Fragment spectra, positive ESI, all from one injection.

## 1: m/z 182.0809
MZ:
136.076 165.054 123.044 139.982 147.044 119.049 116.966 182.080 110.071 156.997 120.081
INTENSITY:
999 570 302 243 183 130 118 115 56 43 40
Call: Neutral formula C9H11NO3 ([M+H]+); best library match Tyrosine, SMILES NC(Cc1ccc(O)cc1)C(=O)O. Class: Organic acids and derivatives / Carboxylic acids and derivatives. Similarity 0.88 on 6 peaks. It comes off at 5.0 min.
Peak formulas, by exact mass: 119.049 C8H7O+ loss of CH5NO2 | 123.044 C7H7O2+ loss of C2H5NO | 136.076 C8H10NO+ loss of CH2O2 | 147.044 C9H7O2+ loss of H2O + NH3 | 165.054 C9H9O3+ loss of NH3 | 182.080 C9H12NO3+ (precursor)

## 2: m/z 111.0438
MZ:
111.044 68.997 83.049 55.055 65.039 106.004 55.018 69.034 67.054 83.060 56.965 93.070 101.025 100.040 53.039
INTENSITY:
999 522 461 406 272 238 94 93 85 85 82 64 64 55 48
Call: Ion formula C6H7O2+; adduct and structure open. It comes off at 5.0 min.
Structure candidates for C6H6O2 [M+H]+, most likely first: Resorcinol, Oc1cccc(O)c1 0.33 | Hydroquinone, Oc1ccc(O)cc1 0.05 | other 0.62
Peak formulas, by exact mass: 53.039 C4H5+ loss of C2H2O2 | 55.018 C3H3O+ loss of C3H4O | 55.055 C4H7+ loss of C2O2 | 65.039 C5H5+ loss of CH2O2 | 67.054 C5H7+ loss of CO2 | 68.997 C3HO2+ loss of C3H6 | 69.034 C4H5O+ loss of C2H2O | 83.049 C5H7O+ loss of CO | 111.044 C6H7O2+ (precursor)

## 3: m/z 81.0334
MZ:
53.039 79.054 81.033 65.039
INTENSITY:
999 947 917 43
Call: Ion formula C5H5O+; adduct and structure open. It comes off at 5.1 min.
Peak formulas, by exact mass: 53.039 C4H5+ loss of CO | 81.033 C5H5O+ (precursor)

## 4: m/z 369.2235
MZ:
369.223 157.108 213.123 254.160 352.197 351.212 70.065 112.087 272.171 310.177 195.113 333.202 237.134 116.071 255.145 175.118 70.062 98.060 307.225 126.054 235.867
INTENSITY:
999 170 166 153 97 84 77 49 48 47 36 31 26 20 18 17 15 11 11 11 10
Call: Ion formula C16H29N6O4+; adduct and structure open. Class: Polypeptides. It comes off at 5.1 min.
Peak formulas, by exact mass: 70.065 C4H8N+ | 98.060 C5H8NO+ | 112.087 C5H10N3+ | 116.071 C5H10NO2+ | 126.054 C6H8NO2+ | 157.108 C6H13N4O+ | 175.118 C6H15N4O2+ | 195.113 C10H15N2O2+ | 213.123 C10H17N2O3+ | 237.134 C11H17N4O2+ | 254.160 C11H20N5O2+ | 255.145 C11H19N4O3+ | 272.171 C11H22N5O3+ loss of C5H7NO | 310.177 C15H24N3O4+ loss of CH5N3 | 333.202 C16H25N6O2+ loss of 2 H2O | 351.212 C16H27N6O3+ loss of H2O | 352.197 C16H26N5O4+ loss of NH3 | 369.223 C16H29N6O4+ (precursor)

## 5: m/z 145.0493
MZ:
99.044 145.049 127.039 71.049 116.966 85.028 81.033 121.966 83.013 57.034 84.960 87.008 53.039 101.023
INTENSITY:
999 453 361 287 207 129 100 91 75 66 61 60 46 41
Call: Ion formula C6H9O4+; adduct and structure open. It comes off at 5.1 min.
Peak formulas, by exact mass: 53.039 C4H5+ loss of C2H4O4 | 57.034 C3H5O+ loss of C3H4O3 | 71.049 C4H7O+ loss of C2H2O3 | 81.033 C5H5O+ loss of CH2O2 + H2O | 83.013 C4H3O2+ loss of C2H6O2 | 85.028 C4H5O2+ loss of C2H4O2 | 87.008 C3H3O3+ loss of C3H6O | 99.044 C5H7O2+ loss of CH2O2 | 101.023 C4H5O3+ loss of C2H4O | 127.039 C6H7O3+ loss of H2O | 145.049 C6H9O4+ (precursor)

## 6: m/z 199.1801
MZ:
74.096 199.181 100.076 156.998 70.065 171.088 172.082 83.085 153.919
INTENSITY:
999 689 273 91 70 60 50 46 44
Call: C11H23N2O+; most likely C11H22N2O as [M+H]+. No structure assigned. Class: Organic carbonic acids and derivatives. It comes off at 5.1 min.
Structure candidates for C11H22N2O [M+H]+, most likely first: 3-cyclohexyl-1,1-diethylurea, CCN(CC)C(=O)NC1CCCCC1 0.20 | other 0.80
Peak formulas, by exact mass: 70.065 C4H8N+ | 74.096 C4H12N+ | 83.085 C6H11+ | 100.076 C5H10NO+ loss of C6H13N | 199.181 C11H23N2O+ (precursor)

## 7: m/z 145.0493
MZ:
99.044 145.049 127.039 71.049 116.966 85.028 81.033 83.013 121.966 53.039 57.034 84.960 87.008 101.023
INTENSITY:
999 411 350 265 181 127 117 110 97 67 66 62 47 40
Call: Ion formula C6H9O4+; adduct and structure open. It comes off at 5.0 min.
Peak formulas, by exact mass: 53.039 C4H5+ loss of C2H4O4 | 57.034 C3H5O+ loss of C3H4O3 | 71.049 C4H7O+ loss of C2H2O3 | 81.033 C5H5O+ loss of CH2O2 + H2O | 83.013 C4H3O2+ loss of C2H6O2 | 85.028 C4H5O2+ loss of C2H4O2 | 87.008 C3H3O3+ loss of C3H6O | 99.044 C5H7O2+ loss of CH2O2 | 101.023 C4H5O3+ loss of C2H4O | 127.039 C6H7O3+ loss of H2O | 145.049 C6H9O4+ (precursor)

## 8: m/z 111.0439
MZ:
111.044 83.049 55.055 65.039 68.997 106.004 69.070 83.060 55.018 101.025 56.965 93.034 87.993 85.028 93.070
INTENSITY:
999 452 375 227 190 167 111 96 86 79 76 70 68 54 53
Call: Ion formula C6H7O2+; adduct and structure open. It comes off at 5.2 min.
Structure candidates for C6H6O2 [M+H]+, most likely first: Resorcinol, Oc1cccc(O)c1 0.33 | Hydroquinone, Oc1ccc(O)cc1 0.05 | other 0.62
Peak formulas, by exact mass: 55.018 C3H3O+ loss of C3H4O | 55.055 C4H7+ loss of C2O2 | 65.039 C5H5+ loss of CH2O2 | 68.997 C3HO2+ loss of C3H6 | 83.049 C5H7O+ loss of CO | 85.028 C4H5O2+ loss of C2H2 | 93.034 C6H5O+ loss of H2O | 111.044 C6H7O2+ (precursor)

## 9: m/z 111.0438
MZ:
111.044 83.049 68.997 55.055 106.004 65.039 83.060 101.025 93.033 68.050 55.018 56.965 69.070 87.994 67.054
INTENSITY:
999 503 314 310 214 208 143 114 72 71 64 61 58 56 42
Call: Ion formula C6H7O2+; adduct and structure open. It comes off at 5.1 min.
Structure candidates for C6H6O2 [M+H]+, most likely first: Resorcinol, Oc1cccc(O)c1 0.33 | Hydroquinone, Oc1ccc(O)cc1 0.05 | other 0.62
Peak formulas, by exact mass: 55.018 C3H3O+ loss of C3H4O | 55.055 C4H7+ loss of C2O2 | 65.039 C5H5+ loss of CH2O2 | 67.054 C5H7+ loss of CO2 | 68.997 C3HO2+ loss of C3H6 | 83.049 C5H7O+ loss of CO | 93.033 C6H5O+ loss of H2O | 111.044 C6H7O2+ (precursor)

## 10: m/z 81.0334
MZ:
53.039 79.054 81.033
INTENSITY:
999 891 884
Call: Ion formula C5H5O+; adduct and structure open. It comes off at 5.0 min.
Peak formulas, by exact mass: 53.039 C4H5+ loss of CO | 81.033 C5H5O+ (precursor)

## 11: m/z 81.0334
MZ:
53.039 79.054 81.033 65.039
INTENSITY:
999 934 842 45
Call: Ion formula C5H5O+; adduct and structure open. It comes off at 5.2 min.
Peak formulas, by exact mass: 53.039 C4H5+ loss of CO | 81.033 C5H5O+ (precursor)

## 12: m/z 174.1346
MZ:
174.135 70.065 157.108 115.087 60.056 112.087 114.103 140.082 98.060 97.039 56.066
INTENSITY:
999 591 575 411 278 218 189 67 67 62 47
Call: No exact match. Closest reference: Arginine, N=C(N)NCCCC(N)C(=O)O ([M+H]+ 175.1190), shifted by -0.9840 (+HN -O). (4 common, 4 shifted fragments) So [M+H]+ of C6H15N5O. Likely change: O replaced by NH (such as acid to amide). Treat the relationship as a lead only. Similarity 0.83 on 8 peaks. It comes off at 5.2 min.
Peak formulas, by exact mass: 70.065 C4H8N+ | 112.087 C5H10N3+ loss of CH6N2O | 114.103 C5H12N3+ loss of CH4N2O | 115.087 C5H11N2O+ loss of CH5N3 | 157.108 C6H13N4O+ loss of NH3 | 174.135 C6H16N5O+ (precursor)

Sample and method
Source: Homo sapiens
Run details: material: saliva; method: LC-MS/MS positive, data-dependent MS2 setting IE2
Project: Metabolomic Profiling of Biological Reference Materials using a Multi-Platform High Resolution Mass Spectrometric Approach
Keywords: Metabolomics, Biofluid
MassIVE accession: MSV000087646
